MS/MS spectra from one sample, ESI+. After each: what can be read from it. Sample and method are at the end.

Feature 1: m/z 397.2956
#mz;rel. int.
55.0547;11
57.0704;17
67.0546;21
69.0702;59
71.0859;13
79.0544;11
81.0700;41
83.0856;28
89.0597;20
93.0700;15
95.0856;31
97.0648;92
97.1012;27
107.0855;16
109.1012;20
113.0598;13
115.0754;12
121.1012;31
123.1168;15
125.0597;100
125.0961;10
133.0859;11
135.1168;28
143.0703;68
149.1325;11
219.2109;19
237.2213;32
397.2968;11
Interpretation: Tentative composition C23H41O5+. (p = 0.79). Eluted at 5.2 min.
Annotated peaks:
- m/z 55.0547 C4H7+
- m/z 57.0704 C4H9+
- m/z 67.0546 C5H7+
- m/z 69.0702 C5H9+
- m/z 71.0859 C5H11+
- m/z 79.0544 C6H7+
- m/z 81.0700 C6H9+
- m/z 83.0856 C6H11+
- m/z 93.0700 C7H9+
- m/z 95.0856 C7H11+
- m/z 97.0648 C6H9O+
- m/z 97.1012 C7H13+
- m/z 107.0855 C8H11+
- m/z 109.1012 C8H13+
- m/z 113.0598 C6H9O2+
- m/z 115.0754 C6H11O2+
- m/z 123.1168 C9H15+
- m/z 125.0597 C7H9O2+
- m/z 135.1168 C10H15+
- m/z 143.0703 C7H11O3+
- m/z 149.1325 C11H17+
- m/z 219.2109 C16H27+
- m/z 237.2213 C16H29O+
- m/z 397.2968 precursor

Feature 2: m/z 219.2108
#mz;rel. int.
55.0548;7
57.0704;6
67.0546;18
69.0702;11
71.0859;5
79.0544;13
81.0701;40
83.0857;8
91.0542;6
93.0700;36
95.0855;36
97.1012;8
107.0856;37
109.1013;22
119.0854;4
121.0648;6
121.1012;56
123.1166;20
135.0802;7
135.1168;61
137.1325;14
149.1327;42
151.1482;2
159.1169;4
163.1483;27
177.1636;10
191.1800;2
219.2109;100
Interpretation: Ion formula C16H27+; adduct and structure open. (p = 1.00). Eluted at 5.1 min.
Annotated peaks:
- m/z 55.0548 C4H7+
- m/z 57.0704 C4H9+
- m/z 67.0546 C5H7+
- m/z 69.0702 C5H9+
- m/z 71.0859 C5H11+
- m/z 79.0544 C6H7+
- m/z 81.0701 C6H9+
- m/z 83.0857 C6H11+
- m/z 91.0542 C7H7+
- m/z 93.0700 C7H9+
- m/z 95.0855 C7H11+
- m/z 97.1012 C7H13+
- m/z 107.0856 C8H11+
- m/z 109.1013 C8H13+
- m/z 119.0854 C9H11+
- m/z 123.1166 C9H15+ (C7H12 lost)
- m/z 135.1168 C10H15+ (C6H12 lost)
- m/z 137.1325 C10H17+ (C6H10 lost)
- m/z 149.1327 C11H17+ (C5H10 lost)
- m/z 163.1483 C12H19+ (C4H8 lost)
- m/z 177.1636 C13H21+ (C3H6 lost)
- m/z 219.2109 precursor

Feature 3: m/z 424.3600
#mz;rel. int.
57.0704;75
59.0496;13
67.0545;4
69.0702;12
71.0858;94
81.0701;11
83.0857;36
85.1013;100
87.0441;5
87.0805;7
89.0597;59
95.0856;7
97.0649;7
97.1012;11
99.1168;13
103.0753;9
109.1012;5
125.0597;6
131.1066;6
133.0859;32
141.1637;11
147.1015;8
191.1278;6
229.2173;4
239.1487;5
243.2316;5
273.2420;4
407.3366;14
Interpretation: C22H50NO6+; most likely C22H46O6 as [M+NH4]+. No structure assigned. Class: Organooxygen compounds. (p = 0.92). Eluted at 5.4 min.
Annotated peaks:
- m/z 57.0704 C4H9+
- m/z 59.0496 C3H7O+
- m/z 69.0702 C5H9+
- m/z 71.0858 C5H11+
- m/z 81.0701 C6H9+
- m/z 83.0857 C6H11+
- m/z 85.1013 C6H13+
- m/z 87.0441 C4H7O2+
- m/z 87.0805 C5H11O+
- m/z 95.0856 C7H11+
- m/z 97.0649 C6H9O+
- m/z 97.1012 C7H13+
- m/z 99.1168 C7H15+
- m/z 103.0753 C5H11O2+
- m/z 109.1012 C8H13+
- m/z 125.0597 C7H9O2+
- m/z 131.1066 C7H15O2+
- m/z 141.1637 C10H21+
- m/z 147.1015 C7H15O3+
- m/z 191.1278 C9H19O4+
- m/z 239.1487 C10H23O6+
- m/z 407.3366 C22H47O6+ (NH3 lost)

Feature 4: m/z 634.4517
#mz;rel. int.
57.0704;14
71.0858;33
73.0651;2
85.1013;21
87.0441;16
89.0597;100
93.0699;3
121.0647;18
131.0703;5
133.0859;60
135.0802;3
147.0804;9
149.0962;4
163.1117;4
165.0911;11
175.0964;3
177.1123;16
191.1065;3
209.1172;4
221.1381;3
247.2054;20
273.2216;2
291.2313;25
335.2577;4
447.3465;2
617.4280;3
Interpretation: Nonoxynol-9, C33H60O10, [M+NH4]+, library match (level 2). SMILES CCCCCCCCCc1ccc(OCCOCCOCCOCCOCCOCCOCCOCCOCCO)cc1. Belongs to Benzenoids / Phenol ethers. Eluted at 5.4 min.
Annotated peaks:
- m/z 57.0704 C4H9+
- m/z 71.0858 C5H11+
- m/z 85.1013 C6H13+
- m/z 87.0441 C4H7O2+
- m/z 89.0597 C4H9O2+
- m/z 93.0699 C7H9+
- m/z 121.0647 C8H9O+
- m/z 131.0703 C6H11O3+
- m/z 133.0859 C6H13O3+
- m/z 135.0802 C9H11O+
- m/z 147.0804 C10H11O+
- m/z 149.0962 C10H13O+
- m/z 163.1117 C11H15O+
- m/z 165.0911 C10H13O2+
- m/z 175.0964 C8H15O4+
- m/z 177.1123 C8H17O4+
- m/z 191.1065 C12H15O2+
- m/z 209.1172 C12H17O3+
- m/z 221.1381 C10H21O5+
- m/z 247.2054 C17H27O+
- m/z 273.2216 C19H29O+
- m/z 291.2313 C19H31O2+
- m/z 335.2577 C21H35O3+
- m/z 617.4280 C33H61O10+ (NH3 lost)

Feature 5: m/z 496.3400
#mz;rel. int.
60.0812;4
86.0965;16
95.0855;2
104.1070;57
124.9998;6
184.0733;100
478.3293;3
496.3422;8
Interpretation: Lipid: LPC 16:0 (C24H50NO7P, [M+H]+). Eluted at 5.1 min.
Annotated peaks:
- m/z 86.0965 C5H12N+
- m/z 104.1070 C5H14NO+
- m/z 124.9998 C2H6O4P+
- m/z 184.0733 C5H15NO4P+
- m/z 496.3422 precursor

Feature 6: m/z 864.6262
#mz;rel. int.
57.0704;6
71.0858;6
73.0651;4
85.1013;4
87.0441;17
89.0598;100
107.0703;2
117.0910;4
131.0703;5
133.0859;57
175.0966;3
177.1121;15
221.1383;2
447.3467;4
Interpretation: C42H90NO16+; most likely C42H86O16 as [M+NH4]+. No structure assigned. Class: Organooxygen compounds. (p = 0.91). Eluted at 5.4 min.
Annotated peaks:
- m/z 57.0704 C4H9+
- m/z 71.0858 C5H11+
- m/z 73.0651 C4H9O+
- m/z 87.0441 C4H7O2+
- m/z 89.0598 C4H9O2+
- m/z 131.0703 C6H11O3+
- m/z 133.0859 C6H13O3+
- m/z 177.1121 C8H17O4+
Possible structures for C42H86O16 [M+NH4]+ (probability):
- CCCCCCCCCCCCOCCOCCOCCOCCOCCOCCOCCOCCOCCOCCOCCOCCOCCOCCOCCO 30%
- none of these 70%

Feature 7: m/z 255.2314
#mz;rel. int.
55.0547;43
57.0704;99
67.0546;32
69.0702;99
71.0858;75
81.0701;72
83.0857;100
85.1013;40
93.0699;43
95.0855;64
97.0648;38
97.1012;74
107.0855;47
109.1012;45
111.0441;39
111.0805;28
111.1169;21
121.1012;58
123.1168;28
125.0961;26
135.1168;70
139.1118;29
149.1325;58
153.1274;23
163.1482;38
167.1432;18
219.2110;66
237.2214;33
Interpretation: Ion formula C16H31O2+; adduct and structure open. Class: Fatty Acyls. (p = 1.00). Eluted at 5.3 min.
Annotated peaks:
- m/z 55.0547 C4H7+
- m/z 57.0704 C4H9+
- m/z 67.0546 C5H7+
- m/z 69.0702 C5H9+
- m/z 71.0858 C5H11+
- m/z 81.0701 C6H9+
- m/z 83.0857 C6H11+
- m/z 85.1013 C6H13+
- m/z 93.0699 C7H9+
- m/z 95.0855 C7H11+
- m/z 97.0648 C6H9O+
- m/z 97.1012 C7H13+
- m/z 107.0855 C8H11+
- m/z 109.1012 C8H13+
- m/z 111.0805 C7H11O+
- m/z 111.1169 C8H15+
- m/z 123.1168 C9H15+
- m/z 135.1168 C10H15+
- m/z 139.1118 C9H15O+
- m/z 153.1274 C10H17O+
- m/z 167.1432 C11H19O+ (C5H12O lost)
- m/z 219.2110 C16H27+ (2 H2O lost)
- m/z 237.2214 C16H29O+ (H2O lost)

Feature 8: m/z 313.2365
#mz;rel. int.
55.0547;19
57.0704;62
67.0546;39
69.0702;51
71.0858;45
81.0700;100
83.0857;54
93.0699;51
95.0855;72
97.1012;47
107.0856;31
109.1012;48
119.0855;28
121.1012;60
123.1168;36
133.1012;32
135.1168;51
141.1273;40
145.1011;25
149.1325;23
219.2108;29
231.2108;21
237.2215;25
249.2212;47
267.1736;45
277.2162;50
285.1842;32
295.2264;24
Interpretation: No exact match. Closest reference: 8-hydroxy-8-(3-octyloxiran-2-yl)octanoic acid, CCCCCCCCC1OC1C(O)CCCCCCC(=O)O ([M+H-H2O]+ 297.2424), shifted by +15.9949 (+O). Ion formula C18H33O4+. The scaffold is a hypothesis. Eluted at 5.2 min.
Annotated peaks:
- m/z 55.0547 C4H7+
- m/z 57.0704 C4H9+
- m/z 67.0546 C5H7+
- m/z 69.0702 C5H9+
- m/z 71.0858 C5H11+
- m/z 81.0700 C6H9+
- m/z 83.0857 C6H11+
- m/z 93.0699 C7H9+
- m/z 95.0855 C7H11+
- m/z 97.1012 C7H13+
- m/z 107.0856 C8H11+
- m/z 109.1012 C8H13+
- m/z 119.0855 C9H11+
- m/z 123.1168 C9H15+
- m/z 135.1168 C10H15+
- m/z 141.1273 C9H17O+
- m/z 149.1325 C11H17+
- m/z 249.2212 C17H29O+ (CH2O2 + H2O lost)
- m/z 277.2162 C18H29O2+ (2 H2O lost)
- m/z 295.2264 C18H31O3+ (H2O lost)

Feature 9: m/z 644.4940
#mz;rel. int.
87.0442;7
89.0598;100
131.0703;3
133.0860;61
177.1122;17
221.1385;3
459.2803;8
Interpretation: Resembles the [M+NH4]+ spectrum of Polidocanol (CCCCCCCCCCCCOCCOCCOCCOCCOCCOCCOCCOCCOCCO, m/z 600.4681); the precursor differs by +C2H4O. Ion C32H70NO11+, neutral C32H66O11. Treat the relationship as a lead only. Eluted at 5.4 min.
Annotated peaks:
- m/z 87.0442 C4H7O2+
- m/z 89.0598 C4H9O2+
- m/z 131.0703 C6H11O3+
- m/z 133.0860 C6H13O3+
- m/z 177.1122 C8H17O4+
- m/z 221.1385 C10H21O5+
- m/z 459.2803 C20H43O11+

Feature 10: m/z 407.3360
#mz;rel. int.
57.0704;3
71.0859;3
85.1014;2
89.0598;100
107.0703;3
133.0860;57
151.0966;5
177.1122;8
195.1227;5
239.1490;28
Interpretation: C22H46O6, seen as [M+H]+. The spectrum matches Laureth-5, CCCCCCCCCCCCOCCOCCOCCOCCOCCO (MSI level 2). The spectrum does not place double bonds or branches. Class: Organooxygen compounds. Eluted at 5.5 min.
Annotated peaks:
- m/z 57.0704 C4H9+
- m/z 71.0859 C5H11+
- m/z 85.1014 C6H13+
- m/z 151.0966 C6H15O4+
- m/z 195.1227 C8H19O5+
- m/z 239.1490 C10H23O6+

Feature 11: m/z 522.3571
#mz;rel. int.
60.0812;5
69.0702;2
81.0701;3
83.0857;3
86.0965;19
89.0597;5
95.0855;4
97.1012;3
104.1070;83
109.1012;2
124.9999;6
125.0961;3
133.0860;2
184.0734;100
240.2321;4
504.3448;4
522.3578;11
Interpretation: Fragments are those of a lysophosphatidylcholine. Mass fits LPC 18:1, C26H52NO7P, as [M+H]+. Eluted at 5.2 min.
Annotated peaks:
- m/z 60.0812 C3H10N+
- m/z 86.0965 C5H12N+
- m/z 104.1070 C5H14NO+
- m/z 124.9999 C2H6O4P+
- m/z 184.0734 C5H15NO4P+
- m/z 240.2321 C15H30NO+
- m/z 522.3578 precursor

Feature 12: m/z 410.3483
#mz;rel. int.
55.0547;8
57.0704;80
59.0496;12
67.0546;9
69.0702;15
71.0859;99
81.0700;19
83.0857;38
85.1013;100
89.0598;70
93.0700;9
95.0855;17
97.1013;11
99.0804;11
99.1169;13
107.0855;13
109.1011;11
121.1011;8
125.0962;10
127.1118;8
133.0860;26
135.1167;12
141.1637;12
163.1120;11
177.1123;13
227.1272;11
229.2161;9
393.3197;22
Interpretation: C21H48NO6+; most likely C21H44O6 as [M+NH4]+. No structure assigned. Class: Organooxygen compounds. (p = 0.99). Eluted at 5.2 min.
Annotated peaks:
- m/z 55.0547 C4H7+
- m/z 57.0704 C4H9+
- m/z 59.0496 C3H7O+
- m/z 67.0546 C5H7+
- m/z 69.0702 C5H9+
- m/z 71.0859 C5H11+
- m/z 81.0700 C6H9+
- m/z 83.0857 C6H11+
- m/z 85.1013 C6H13+
- m/z 93.0700 C7H9+
- m/z 95.0855 C7H11+
- m/z 97.1013 C7H13+
- m/z 99.0804 C6H11O+
- m/z 99.1169 C7H15+
- m/z 107.0855 C8H11+
- m/z 109.1011 C8H13+
- m/z 127.1118 C8H15O+
- m/z 135.1167 C10H15+
- m/z 141.1637 C10H21+
- m/z 163.1120 C11H15O+
- m/z 393.3197 C21H45O6+ (NH3 lost)

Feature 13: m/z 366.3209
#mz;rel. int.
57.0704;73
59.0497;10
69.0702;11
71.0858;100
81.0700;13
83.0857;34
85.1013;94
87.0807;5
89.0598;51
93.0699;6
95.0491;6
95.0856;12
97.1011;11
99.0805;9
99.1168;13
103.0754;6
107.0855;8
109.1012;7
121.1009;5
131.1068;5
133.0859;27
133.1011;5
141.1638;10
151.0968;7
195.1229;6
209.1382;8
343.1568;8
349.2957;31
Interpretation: C19H44NO5+; most likely C19H40O5 as [M+NH4]+. No structure assigned. Class: Organooxygen compounds. (p = 0.92). Eluted at 5.3 min.
Annotated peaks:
- m/z 57.0704 C4H9+
- m/z 59.0497 C3H7O+
- m/z 69.0702 C5H9+
- m/z 71.0858 C5H11+
- m/z 81.0700 C6H9+
- m/z 83.0857 C6H11+
- m/z 85.1013 C6H13+
- m/z 87.0807 C5H11O+
- m/z 93.0699 C7H9+
- m/z 95.0491 C6H7O+
- m/z 95.0856 C7H11+
- m/z 97.1011 C7H13+
- m/z 99.0805 C6H11O+
- m/z 99.1168 C7H15+
- m/z 103.0754 C5H11O2+
- m/z 107.0855 C8H11+
- m/z 109.1012 C8H13+
- m/z 131.1068 C7H15O2+
- m/z 133.1011 C10H13+
- m/z 141.1638 C10H21+
- m/z 151.0968 C6H15O4+
- m/z 195.1229 C8H19O5+
- m/z 209.1382 C9H21O5+
- m/z 349.2957 C19H41O5+ (NH3 lost)

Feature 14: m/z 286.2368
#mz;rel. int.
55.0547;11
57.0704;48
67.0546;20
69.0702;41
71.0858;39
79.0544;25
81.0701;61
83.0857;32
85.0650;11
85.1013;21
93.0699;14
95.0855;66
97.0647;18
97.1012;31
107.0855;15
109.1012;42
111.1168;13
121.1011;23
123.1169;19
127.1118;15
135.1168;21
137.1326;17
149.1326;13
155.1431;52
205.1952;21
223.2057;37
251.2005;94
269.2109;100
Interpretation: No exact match. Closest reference: Neodihydroprotolichesterinic acid, CC1C(=O)OC(CCCCCCCCCC(C)(C)C)C1C(=O)O ([M+NH4]+ 344.2795), shifted by -58.0419 (-C3H6O). So [M+NH4]+ of C16H28O3. The scaffold is a hypothesis. Eluted at 5.3 min.
Annotated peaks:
- m/z 55.0547 C4H7+
- m/z 57.0704 C4H9+
- m/z 67.0546 C5H7+
- m/z 69.0702 C5H9+
- m/z 71.0858 C5H11+
- m/z 79.0544 C6H7+
- m/z 81.0701 C6H9+
- m/z 83.0857 C6H11+
- m/z 85.1013 C6H13+
- m/z 93.0699 C7H9+
- m/z 95.0855 C7H11+
- m/z 97.1012 C7H13+
- m/z 107.0855 C8H11+
- m/z 109.1012 C8H13+
- m/z 111.1168 C8H15+
- m/z 123.1169 C9H15+
- m/z 135.1168 C10H15+
- m/z 137.1326 C10H17+
- m/z 149.1326 C11H17+
- m/z 205.1952 C15H25+ (CH7NO3 lost)
- m/z 223.2057 C15H27O+ (CH5NO2 lost)
- m/z 251.2005 C16H27O2+ (H2O + NH3 lost)
- m/z 269.2109 C16H29O3+ (NH3 lost)

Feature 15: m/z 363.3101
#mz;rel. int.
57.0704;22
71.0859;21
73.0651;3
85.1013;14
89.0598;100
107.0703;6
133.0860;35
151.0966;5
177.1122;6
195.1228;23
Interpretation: Neutral formula C20H42O5 ([M+H]+); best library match 3,6,9,12-Tetraoxatetracosan-1-ol, SMILES O(CCO)CCOCCOCCOCCCCCCCCCCCC. Chain, branch and double-bond positions are not determined. Eluted at 5.5 min.
Annotated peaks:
- m/z 57.0704 C4H9+
- m/z 71.0859 C5H11+
- m/z 73.0651 C4H9O+
- m/z 85.1013 C6H13+
- m/z 107.0703 C4H11O3+
- m/z 151.0966 C6H15O4+
- m/z 195.1228 C8H19O5+

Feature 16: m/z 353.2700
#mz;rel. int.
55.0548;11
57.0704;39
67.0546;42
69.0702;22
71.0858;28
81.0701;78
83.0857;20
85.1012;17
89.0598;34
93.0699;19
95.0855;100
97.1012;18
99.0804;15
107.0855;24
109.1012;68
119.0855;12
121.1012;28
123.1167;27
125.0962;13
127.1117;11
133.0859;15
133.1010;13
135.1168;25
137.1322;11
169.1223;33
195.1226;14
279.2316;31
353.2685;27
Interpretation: Ion formula C21H37O4+; adduct and structure open. (p = 1.00). Eluted at 5.2 min.
Annotated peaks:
- m/z 55.0548 C4H7+
- m/z 57.0704 C4H9+
- m/z 67.0546 C5H7+
- m/z 69.0702 C5H9+
- m/z 71.0858 C5H11+
- m/z 81.0701 C6H9+
- m/z 83.0857 C6H11+
- m/z 85.1012 C6H13+
- m/z 93.0699 C7H9+
- m/z 95.0855 C7H11+
- m/z 97.1012 C7H13+
- m/z 99.0804 C6H11O+
- m/z 107.0855 C8H11+
- m/z 109.1012 C8H13+
- m/z 119.0855 C9H11+
- m/z 123.1167 C9H15+
- m/z 127.1117 C8H15O+
- m/z 133.1010 C10H13+
- m/z 135.1168 C10H15+
- m/z 137.1322 C10H17+
- m/z 169.1223 C10H17O2+
- m/z 279.2316 C18H31O2+ (C3H6O2 lost)
- m/z 353.2685 precursor

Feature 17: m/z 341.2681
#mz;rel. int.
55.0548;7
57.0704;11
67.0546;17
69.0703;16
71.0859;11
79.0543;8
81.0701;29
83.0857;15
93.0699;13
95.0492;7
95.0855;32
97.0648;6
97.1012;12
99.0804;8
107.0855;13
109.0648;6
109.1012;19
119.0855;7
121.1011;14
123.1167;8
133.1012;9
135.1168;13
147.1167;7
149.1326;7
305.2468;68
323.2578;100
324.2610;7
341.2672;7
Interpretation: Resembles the [M+H-H2O]+ spectrum of FA 18:1;O2 (m/z 297.2424); the precursor differs by +C2H4O. That gives C20H37O4+. The formula is firmer than the structure. Eluted at 5.3 min.
Annotated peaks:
- m/z 55.0548 C4H7+
- m/z 57.0704 C4H9+
- m/z 67.0546 C5H7+
- m/z 69.0703 C5H9+
- m/z 71.0859 C5H11+
- m/z 79.0543 C6H7+
- m/z 81.0701 C6H9+
- m/z 83.0857 C6H11+
- m/z 93.0699 C7H9+
- m/z 95.0855 C7H11+
- m/z 97.1012 C7H13+
- m/z 99.0804 C6H11O+
- m/z 107.0855 C8H11+
- m/z 109.1012 C8H13+
- m/z 119.0855 C9H11+
- m/z 123.1167 C9H15+
- m/z 133.1012 C10H13+
- m/z 135.1168 C10H15+
- m/z 147.1167 C11H15+
- m/z 149.1326 C11H17+
- m/z 305.2468 C20H33O2+ (2 H2O lost)
- m/z 323.2578 C20H35O3+ (H2O lost)
- m/z 341.2672 precursor

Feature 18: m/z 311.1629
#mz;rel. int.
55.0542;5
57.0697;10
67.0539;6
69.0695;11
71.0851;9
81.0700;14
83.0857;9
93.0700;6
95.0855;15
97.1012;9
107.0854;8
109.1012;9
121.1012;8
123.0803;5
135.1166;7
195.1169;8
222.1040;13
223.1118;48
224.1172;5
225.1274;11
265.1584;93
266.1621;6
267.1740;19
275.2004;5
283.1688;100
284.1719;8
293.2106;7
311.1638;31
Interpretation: Ion formula C20H23O3+; adduct and structure open. (p = 0.97). Eluted at 5.2 min.
Annotated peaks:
- m/z 55.0542 C4H7+
- m/z 57.0697 C4H9+
- m/z 67.0539 C5H7+
- m/z 69.0695 C5H9+
- m/z 71.0851 C5H11+
- m/z 81.0700 C6H9+
- m/z 83.0857 C6H11+
- m/z 93.0700 C7H9+
- m/z 95.0855 C7H11+
- m/z 97.1012 C7H13+
- m/z 107.0854 C8H11+
- m/z 109.1012 C8H13+
- m/z 135.1166 C10H15+
- m/z 195.1169 C15H15+
- m/z 222.1040 C16H14O+•
- m/z 223.1118 C16H15O+ (C4H8O2 lost)
- m/z 225.1274 C16H17O+ (C4H6O2 lost)
- m/z 265.1584 C19H21O+ (CH2O2 lost)
- m/z 267.1740 C19H23O+ (CO2 lost)
- m/z 283.1688 C19H23O2+ (CO lost)
- m/z 311.1638 precursor

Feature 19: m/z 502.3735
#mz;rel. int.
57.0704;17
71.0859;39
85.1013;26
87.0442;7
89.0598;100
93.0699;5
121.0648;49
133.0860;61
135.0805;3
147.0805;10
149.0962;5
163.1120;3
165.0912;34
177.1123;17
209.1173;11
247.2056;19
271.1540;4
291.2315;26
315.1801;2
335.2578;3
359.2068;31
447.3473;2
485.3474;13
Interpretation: Ion formula C27H52NO7+; adduct and structure open. Class: Benzene and substituted derivatives. (p = 1.00). Eluted at 5.4 min.
Annotated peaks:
- m/z 57.0704 C4H9+
- m/z 71.0859 C5H11+
- m/z 85.1013 C6H13+
- m/z 87.0442 C4H7O2+
- m/z 93.0699 C7H9+
- m/z 121.0648 C8H9O+
- m/z 147.0805 C10H11O+
- m/z 149.0962 C10H13O+
- m/z 165.0912 C10H13O2+
- m/z 209.1173 C12H17O3+
- m/z 247.2056 C17H27O+
- m/z 359.2068 C18H31O7+
- m/z 485.3474 C27H49O7+ (NH3 lost)

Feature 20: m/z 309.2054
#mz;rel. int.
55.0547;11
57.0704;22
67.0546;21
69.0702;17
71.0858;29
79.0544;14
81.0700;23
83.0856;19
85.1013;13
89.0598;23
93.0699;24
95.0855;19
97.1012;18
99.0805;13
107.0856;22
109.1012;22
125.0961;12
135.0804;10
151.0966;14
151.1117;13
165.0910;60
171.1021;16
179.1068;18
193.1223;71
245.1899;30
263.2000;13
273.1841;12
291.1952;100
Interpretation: Ion formula C18H29O4+; adduct and structure open. (p = 0.99). Eluted at 5.2 min.
Annotated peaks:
- m/z 55.0547 C4H7+
- m/z 57.0704 C4H9+
- m/z 67.0546 C5H7+
- m/z 69.0702 C5H9+
- m/z 71.0858 C5H11+
- m/z 79.0544 C6H7+
- m/z 81.0700 C6H9+
- m/z 83.0856 C6H11+
- m/z 85.1013 C6H13+
- m/z 93.0699 C7H9+
- m/z 95.0855 C7H11+
- m/z 97.1012 C7H13+
- m/z 99.0805 C6H11O+
- m/z 107.0856 C8H11+
- m/z 109.1012 C8H13+
- m/z 135.0804 C9H11O+
- m/z 151.0966 C6H15O4+
- m/z 151.1117 C10H15O+
- m/z 165.0910 C10H13O2+
- m/z 171.1021 C9H15O3+
- m/z 179.1068 C11H15O2+
- m/z 193.1223 C12H17O2+
- m/z 245.1899 C17H25O+ (CH2O2 + H2O lost)
- m/z 263.2000 C17H27O2+ (CH2O2 lost)
- m/z 273.1841 C18H25O2+ (2 H2O lost)
- m/z 291.1952 C18H27O3+ (H2O lost)

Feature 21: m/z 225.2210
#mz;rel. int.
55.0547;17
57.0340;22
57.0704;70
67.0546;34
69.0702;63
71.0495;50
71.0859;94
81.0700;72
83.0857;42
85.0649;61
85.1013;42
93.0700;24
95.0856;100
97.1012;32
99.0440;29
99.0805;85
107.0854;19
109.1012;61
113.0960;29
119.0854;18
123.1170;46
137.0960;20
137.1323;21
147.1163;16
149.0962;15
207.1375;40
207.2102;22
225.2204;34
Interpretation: Ion formula C15H29O+; adduct and structure open. (p = 1.00). Eluted at 5.2 min.
Annotated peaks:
- m/z 55.0547 C4H7+
- m/z 57.0340 C3H5O+
- m/z 57.0704 C4H9+
- m/z 67.0546 C5H7+
- m/z 69.0702 C5H9+
- m/z 71.0495 C4H7O+
- m/z 71.0859 C5H11+
- m/z 81.0700 C6H9+
- m/z 83.0857 C6H11+
- m/z 85.0649 C5H9O+
- m/z 85.1013 C6H13+
- m/z 93.0700 C7H9+
- m/z 95.0856 C7H11+
- m/z 97.1012 C7H13+
- m/z 99.0805 C6H11O+
- m/z 107.0854 C8H11+
- m/z 109.1012 C8H13+
- m/z 113.0960 C7H13O+
- m/z 123.1170 C9H15+
- m/z 137.1323 C10H17+ (C5H12O lost)
- m/z 207.2102 C15H27+ (H2O lost)
- m/z 225.2204 precursor

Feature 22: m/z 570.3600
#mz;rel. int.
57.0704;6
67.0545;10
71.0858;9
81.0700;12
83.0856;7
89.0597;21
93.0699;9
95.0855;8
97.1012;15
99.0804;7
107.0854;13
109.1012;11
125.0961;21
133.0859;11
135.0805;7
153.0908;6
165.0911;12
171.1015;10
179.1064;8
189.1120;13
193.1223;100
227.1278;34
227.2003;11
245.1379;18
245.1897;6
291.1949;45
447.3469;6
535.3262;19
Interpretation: Ion formula C28H53NNaO9+; adduct and structure open. Another ion of the same compound would help confirm this. (p = 0.92). Eluted at 5.3 min.
Annotated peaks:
- m/z 57.0704 C4H9+
- m/z 67.0545 C5H7+
- m/z 71.0858 C5H11+
- m/z 81.0700 C6H9+
- m/z 83.0856 C6H11+
- m/z 89.0597 C4H9O2+
- m/z 93.0699 C7H9+
- m/z 95.0855 C7H11+
- m/z 97.1012 C7H13+
- m/z 99.0804 C6H11O+
- m/z 107.0854 C8H11+
- m/z 109.1012 C8H13+
- m/z 133.0859 C6H13O3+
- m/z 135.0805 C9H11O+
- m/z 153.0908 C9H13O2+
- m/z 165.0911 C10H13O2+
- m/z 171.1015 C9H15O3+
- m/z 179.1064 C11H15O2+
- m/z 189.1120 C9H17O4+
- m/z 193.1223 C12H17O2+
- m/z 227.1278 C12H19O4+
- m/z 227.2003 C14H27O2+
- m/z 245.1379 C12H21O5+
- m/z 245.1897 C17H25O+
- m/z 291.1949 C18H27O3+
- m/z 447.3469 C26H48NaO4+

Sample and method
Sample origin: Homo sapiens
Instrument: Q Exactive
Study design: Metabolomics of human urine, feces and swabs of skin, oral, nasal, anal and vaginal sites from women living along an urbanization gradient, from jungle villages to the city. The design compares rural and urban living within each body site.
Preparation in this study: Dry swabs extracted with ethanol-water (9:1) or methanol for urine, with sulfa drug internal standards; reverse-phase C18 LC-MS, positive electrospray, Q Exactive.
Method: C18 positive ESI, Q Exactive
Extract: ethanol-water (9:1)
Clinical group: healthy
Material: anal region
Study: Amerindians UrbanizationGradient
Repository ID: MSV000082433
